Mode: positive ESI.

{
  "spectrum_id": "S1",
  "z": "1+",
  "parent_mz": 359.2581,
  "peaks": [[105.0694, 6, "C8H9+"], [119.0853, 5, "C9H11+"], [158.9934, 6], [161.1332, 8, "C12H17+"], [162.1374, 6], [171.1161, 11, "C13H15+"], [185.1334, 6, "C14H17+"], [191.1072, 5, "C12H15O2+"], [199.1482, 6, "C15H19+"], [203.1035, 6], [208.0197, 5], [213.1653, 6], [247.1704, 5], [341.2478, 100, "C23H33O2+ (H2O lost)"], [359.2576, 14, "C23H35O3+ precursor"]]
}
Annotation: The ion is C23H35O3+. (p = 0.98). tR 4.6 min.
Possible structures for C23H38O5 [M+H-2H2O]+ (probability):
  Norcholic acid, CC(CC(=O)O)C1CCC2C3C(O)CC4CC(O)CCC4(C)C3CC(O)C12C (30%)
  something else (70%)

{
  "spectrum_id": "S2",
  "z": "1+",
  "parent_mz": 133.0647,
  "peaks": [[72.9373, 4], [86.0964, 5], [91.0542, 9, "C7H7+ (C2H2O lost)"], [105.0698, 48, "C8H9+ (CO lost)"], [133.0647, 100, "C9H9O+ precursor"]]
}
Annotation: cinnamaldehyde, C9H8O, [M+H]+, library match (level 2). SMILES O=CC=Cc1ccccc1. Class: Phenylpropanoids and polyketides / Cinnamaldehydes. tR 3.3 min.

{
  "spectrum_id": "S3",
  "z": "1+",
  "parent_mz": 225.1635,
  "peaks": [[81.9555, 5], [84.9601, 6], [90.0401, 6], [126.0551, 7], [169.1013, 10, "C13H13+ (C4H8 lost)"], [183.1163, 23, "C14H15+ (C3H6 lost)"], [210.1395, 10, "C16H18+•"], [225.1633, 100, "C17H21+ precursor"]]
}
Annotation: The ion is C17H21+. (p = 1.00). tR 5.4 min.

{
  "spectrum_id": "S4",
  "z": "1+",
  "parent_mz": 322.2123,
  "peaks": [[84.0809, 100, "C5H10N+"], [102.0914, 5, "C5H12NO+"], [176.0705, 36, "C10H10NO2+"], [277.1548, 21, "C15H21N2O3+ (C2H7N lost)"], [281.0455, 4], [322.2085, 22]]
}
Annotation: Ion C17H28N3O3+; neutral C17H27N3O3, RDBE 6; structure open. tR 2.7 min.

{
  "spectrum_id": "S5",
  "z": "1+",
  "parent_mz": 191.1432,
  "peaks": [[93.0700, 12, "C7H9+ (C6H10O lost)"], [95.0855, 8, "C7H11+ (C6H8O lost)"], [105.0700, 8, "C8H9+ (C5H10O lost)"], [107.0857, 28, "C8H11+ (C5H8O lost)"], [131.0854, 40, "C10H11+ (C3H8O lost)"], [133.1010, 35, "C10H13+ (C3H6O lost)"], [135.0802, 17, "C9H11O+ (C4H8 lost)"], [145.1015, 13, "C11H13+ (C2H6O lost)"], [173.1327, 42, "C13H17+ (H2O lost)"], [191.1429, 100, "C13H19O+ precursor"]]
}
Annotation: The ion is C13H19O+. (p = 1.00). tR 2.9 min.

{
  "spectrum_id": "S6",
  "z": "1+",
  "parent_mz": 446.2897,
  "peaks": [[81.0698, 24, "C6H9+"], [93.0700, 15, "C7H9+"], [95.0856, 52, "C7H11+"], [105.0700, 26, "C8H9+"], [109.1008, 25, "C8H13+"], [121.1011, 16, "C9H13+"], [123.0802, 16, "C8H11O+"], [133.1015, 16, "C10H13+"], [145.1011, 16, "C11H13+"], [147.1170, 34, "C11H15+"], [157.1018, 35, "C12H13+"], [159.1172, 36, "C12H15+"], [209.1314, 24], [251.1796, 32, "C19H23+"], [253.1949, 35, "C19H25+"], [297.2573, 26, "C22H33+"], [307.2411, 88, "C23H31+"], [317.2257, 27, "C24H29+"], [325.2525, 100, "C23H33O+"], [335.2361, 81, "C24H31O+"], [353.2471, 65, "C24H33O2+ (C2H7NO3 lost)"], [446.2924, 30, "C26H40NO5+ precursor"]]
}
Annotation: The ion is C26H40NO5+. Class: Steroids and steroid derivatives. (p = 0.99). tR 4.2 min.

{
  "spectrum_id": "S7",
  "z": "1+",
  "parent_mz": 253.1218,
  "peaks": [[107.0491, 100, "C7H7O+"], [133.0647, 20, "C9H9O+"], [145.0651, 10, "C10H9O+"], [159.0800, 15, "C11H11O+ (C6H6O lost)"], [253.1219, 10, "C17H17O2+ precursor"]]
}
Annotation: The ion is C17H17O2+. (p = 1.00). tR 4.3 min.

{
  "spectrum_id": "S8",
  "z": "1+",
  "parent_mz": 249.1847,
  "peaks": [[55.0548, 7, "C4H7+"], [67.0547, 7, "C5H7+"], [79.0542, 7, "C6H7+"], [81.0701, 26, "C6H9+"], [93.0700, 33, "C7H9+"], [95.0856, 35, "C7H11+"], [107.0853, 40, "C8H11+"], [109.1012, 14, "C8H13+"], [119.0857, 13, "C9H11+"], [121.1011, 35, "C9H13+"], [133.1012, 18, "C10H13+"], [135.1168, 92, "C10H15+"], [147.1169, 14, "C11H15+"], [149.1321, 17, "C11H17+"], [153.0910, 15, "C9H13O2+ (C7H12 lost)"], [167.1064, 15, "C10H15O2+ (C6H10 lost)"], [179.1068, 8, "C11H15O2+ (C5H10 lost)"], [189.1638, 29, "C14H21+ (C2H4O2 lost)"], [193.1222, 21, "C12H17O2+ (C4H8 lost)"], [213.1640, 14, "C16H21+ (2 H2O lost)"], [231.1748, 17, "C16H23O+ (H2O lost)"], [249.1848, 100, "C16H25O2+ precursor"]]
}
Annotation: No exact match. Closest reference: FA 18:3;O ([M+H-H2O]+ 277.2162), shifted by -28.0313 (-C2H4). Ion formula C16H25O2+. Treat the relationship as a lead only. tR 6.7 min.

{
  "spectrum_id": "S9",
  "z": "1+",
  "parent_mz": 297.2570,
  "peaks": [[81.0699, 7, "C6H9+"], [93.0697, 4, "C7H9+"], [95.0856, 11, "C7H11+"], [107.0852, 6, "C8H11+"], [109.1010, 7, "C8H13+"], [119.0854, 5, "C9H11+"], [121.1010, 7, "C9H13+"], [133.1012, 4, "C10H13+"], [135.1166, 7, "C10H15+"], [145.1011, 4, "C11H13+"], [147.1164, 6, "C11H15+"], [149.1325, 7, "C11H17+"], [159.1166, 6, "C12H15+"], [161.1317, 4, "C12H17+"], [173.1322, 6, "C13H17+"], [187.1484, 11, "C14H19+"], [189.1633, 5, "C14H21+"], [201.1636, 8, "C15H21+ (C7H12 lost)"], [215.1790, 6, "C16H23+ (C6H10 lost)"], [227.1804, 6, "C17H23+ (C5H10 lost)"], [241.1956, 9, "C18H25+ (C4H8 lost)"], [297.2566, 100, "C22H33+ precursor"]]
}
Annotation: The ion is C22H33+. (p = 0.94). tR 5.1 min.

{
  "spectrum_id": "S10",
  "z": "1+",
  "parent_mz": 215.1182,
  "peaks": [[70.0653, 5, "C4H8N+"], [84.9596, 7], [91.0542, 8, "C7H7+"], [110.0512, 4], [157.0262, 6], [158.9277, 6], [160.1121, 55, "C11H14N+ (C2HNO lost)"], [170.0963, 25, "C12H12N+ (CH3NO lost)"], [187.1230, 100, "C12H15N2+ (CO lost)"], [215.1193, 41, "C13H15N2O+ precursor"]]
}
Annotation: The ion is C13H15N2O+. (p = 0.97). tR 2.8 min.

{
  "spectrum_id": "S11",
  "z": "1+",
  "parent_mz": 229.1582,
  "peaks": [[81.0700, 19, "C6H9+"], [91.0541, 8, "C7H7+"], [93.0698, 13, "C7H9+"], [95.0854, 26, "C7H11+"], [105.0698, 22, "C8H9+"], [107.0854, 17, "C8H11+"], [109.1008, 11, "C8H13+"], [119.0854, 71, "C9H11+"], [121.1011, 22, "C9H13+"], [131.0857, 13, "C10H11+ (C6H10O lost)"], [133.1010, 30, "C10H13+ (C6H8O lost)"], [135.1169, 20, "C10H15+ (C6H6O lost)"], [145.1009, 17, "C11H13+ (C5H8O lost)"], [147.1168, 27, "C11H15+ (C5H6O lost)"], [159.1168, 100, "C12H15+ (C4H6O lost)"], [169.1010, 16, "C13H13+ (C3H8O lost)"], [171.1165, 20, "C13H15+ (C3H6O lost)"], [173.1325, 24, "C13H17+ (C3H4O lost)"], [187.1483, 24, "C14H19+ (C2H2O lost)"], [201.1635, 11, "C15H21+ (CO lost)"], [211.1478, 30, "C16H19+ (H2O lost)"], [229.1592, 97, "C16H21O+ precursor"]]
}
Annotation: The ion is C16H21O+. (p = 0.99). tR 5.1 min.

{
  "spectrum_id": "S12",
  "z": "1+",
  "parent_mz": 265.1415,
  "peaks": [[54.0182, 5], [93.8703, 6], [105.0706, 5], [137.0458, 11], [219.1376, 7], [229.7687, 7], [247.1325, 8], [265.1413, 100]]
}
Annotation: Unassigned. tR 2.9 min.

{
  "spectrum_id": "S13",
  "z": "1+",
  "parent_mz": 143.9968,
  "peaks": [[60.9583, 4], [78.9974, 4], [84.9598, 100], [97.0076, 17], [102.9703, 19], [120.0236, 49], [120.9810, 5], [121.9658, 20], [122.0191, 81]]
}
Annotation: Unassigned. tR 3.4 min.

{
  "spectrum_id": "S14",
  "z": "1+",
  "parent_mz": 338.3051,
  "peaks": [[60.0448, 42, "C2H6NO+"], [67.0544, 7, "C5H7+"], [69.0701, 5, "C5H9+"], [81.0701, 7, "C6H9+"], [83.0856, 7, "C6H11+"], [95.0856, 22, "C7H11+"], [97.1011, 4, "C7H13+"], [107.9790, 4], [109.1008, 8, "C8H13+"], [251.7664, 4], [261.7866, 4], [278.2846, 20, "C19H36N+ (C2H4O2 lost)"], [296.2957, 20, "C19H38NO+ (C2H2O lost)"], [338.3047, 100, "C21H40NO2+ precursor"]]
}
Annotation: The ion is C21H40NO2+. (p = 1.00). tR 7.0 min.

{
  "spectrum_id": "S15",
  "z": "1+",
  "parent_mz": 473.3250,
  "peaks": [[95.0854, 27, "C7H11+"], [97.0647, 27], [107.0856, 10, "C8H11+"], [109.1015, 10, "C8H13+"], [119.0854, 13, "C9H11+"], [121.1008, 23, "C9H13+"], [131.0852, 10, "C10H11+"], [133.1010, 21, "C10H13+"], [145.1014, 12, "C11H13+"], [149.0962, 47, "C10H13O+"], [159.1168, 35, "C12H15+"], [161.1327, 34, "C12H17+"], [173.1326, 30, "C13H17+"], [185.1328, 25, "C14H17+"], [187.1478, 27, "C14H19+"], [189.1630, 10, "C14H21+"], [191.1441, 19], [201.1641, 10, "C15H21+"], [217.1579, 13, "C15H21O+"], [233.1536, 21, "C15H21O2+"], [455.3148, 23, "C29H43O4+ (H2O lost)"], [473.3241, 100, "C29H45O5+ precursor"]]
}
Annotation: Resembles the [M+H]+ spectrum of Platanic acid (CC(=O)C1CCC2(C(=O)O)CCC3(C)C(CCC4C5(C)CCC(O)C(C)(C)C5CCC43C)C12, m/z 459.3469); the precursor differs by +O -H2. That gives C29H44O5 ([M+H]+). The formula is firmer than the structure. tR 4.9 min.

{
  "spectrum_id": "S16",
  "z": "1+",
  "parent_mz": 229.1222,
  "peaks": [[93.0696, 5, "C7H9+"], [105.0697, 8, "C8H9+"], [129.0698, 10, "C10H9+"], [135.0439, 96, "C8H7O2+ (C7H10 lost)"], [143.0854, 13, "C11H11+ (C4H6O2 lost)"], [149.0598, 45, "C9H9O2+ (C6H8 lost)"], [173.0599, 7, "C11H9O2+ (C4H8 lost)"], [187.0757, 8, "C12H11O2+ (C3H6 lost)"], [229.1227, 100, "C15H17O2+ precursor"]]
}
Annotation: The ion is C15H17O2+. (p = 0.99). tR 4.4 min.

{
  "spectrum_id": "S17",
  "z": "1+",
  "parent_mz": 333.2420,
  "peaks": [[67.0546, 4, "C5H7+"], [81.0699, 14, "C6H9+"], [93.0701, 10, "C7H9+"], [95.0854, 10, "C7H11+"], [105.0705, 6, "C8H9+"], [107.0853, 11, "C8H11+"], [119.0860, 5, "C9H11+"], [133.1016, 4, "C10H13+"], [135.1167, 13, "C10H15+"], [145.1010, 6, "C11H13+"], [147.1168, 9, "C11H15+"], [149.1324, 27, "C11H17+"], [159.1169, 5, "C12H15+"], [161.1324, 14, "C12H17+"], [175.1479, 4, "C13H19+"], [187.1472, 4, "C14H19+"], [215.1441, 4], [269.2268, 5, "C20H29+ (CH2O2 + H2O lost)"], [279.2102, 11, "C21H27+ (3 H2O lost)"], [297.2204, 13, "C21H29O+ (2 H2O lost)"], [315.2310, 12, "C21H31O2+ (H2O lost)"], [333.2425, 100, "C21H33O3+ precursor"]]
}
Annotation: Level 3: related to the [M+H-H2O]+ ion of Deoxycholic acid, CC(CCC(=O)O)C1CCC2C3CCC4CC(O)CCC4(C)C3CC(O)C12C, with -C3H6 (-42.0470 Da). Ion formula C21H33O3+. Treat the relationship as a lead only. tR 4.4 min.

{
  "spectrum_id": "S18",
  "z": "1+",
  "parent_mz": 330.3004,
  "peaks": [[60.0448, 47, "C2H6NO+"], [70.0652, 6, "C4H8N+"], [70.9688, 7], [88.0758, 14, "C4H10NO+"], [95.0858, 15, "C7H11+"], [97.1011, 11, "C7H13+"], [103.8623, 8], [109.1007, 8, "C8H13+"], [192.9056, 9], [252.2681, 37, "C17H34N+ (C2H6O3 lost)"], [270.2788, 30, "C17H36NO+ (C2H4O2 lost)"], [294.2782, 9, "C19H36NO+ (2 H2O lost)"], [312.2898, 100, "C19H38NO2+ (H2O lost)"], [312.3223, 12]]
}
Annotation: Likely formula C19H39NO3 ([M+H]+, ion C19H40NO3+). (p = 0.96). tR 6.5 min.

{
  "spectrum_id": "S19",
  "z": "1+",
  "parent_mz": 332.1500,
  "peaks": [[54.0168, 2], [62.9572, 3], [84.0810, 6, "C5H10N+"], [86.0967, 6, "C5H12N+"], [101.0602, 6, "C5H9O2+"], [209.1968, 3], [232.0974, 17, "C13H14NO3+"], [271.1214, 5], [272.0756, 3], [332.1485, 100, "C18H22NO5+ precursor"]]
}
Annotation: The ion is C18H22NO5+. (p = 0.99). tR 0.6 min.

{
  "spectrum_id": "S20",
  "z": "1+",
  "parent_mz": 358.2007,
  "peaks": [[81.0699, 10, "C6H9+"], [93.0697, 7, "C7H9+"], [95.0855, 7, "C7H11+"], [105.0700, 29, "C8H9+"], [107.0484, 6, "C7H7O+"], [119.0854, 8, "C9H11+"], [130.0500, 26, "C5H8NO3+"], [131.0854, 42, "C10H11+"], [133.0646, 7, "C9H9O+"], [145.1013, 11, "C11H13+"], [156.0650, 13, "C7H10NO3+"], [159.1171, 11, "C12H15+"], [170.0810, 7, "C8H12NO3+"], [173.1325, 100, "C13H17+"], [174.0400, 24], [178.0762, 6], [186.0762, 12, "C8H12NO4+"], [201.1636, 9, "C15H21+"], [339.2317, 13], [340.1889, 9], [340.2343, 7], [358.2019, 23, "C21H28NO4+ precursor"]]
}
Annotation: The ion is C21H28NO4+. (p = 0.98). tR 4.2 min.

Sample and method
Source: Rattus
MS platform: Q Exactive
Preparation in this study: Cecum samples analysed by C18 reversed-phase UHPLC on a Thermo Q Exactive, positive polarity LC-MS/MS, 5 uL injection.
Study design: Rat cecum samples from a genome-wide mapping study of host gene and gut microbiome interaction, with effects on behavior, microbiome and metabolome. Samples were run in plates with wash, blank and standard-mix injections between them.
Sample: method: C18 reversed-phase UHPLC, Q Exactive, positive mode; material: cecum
Title: SEED - Rat Cecum
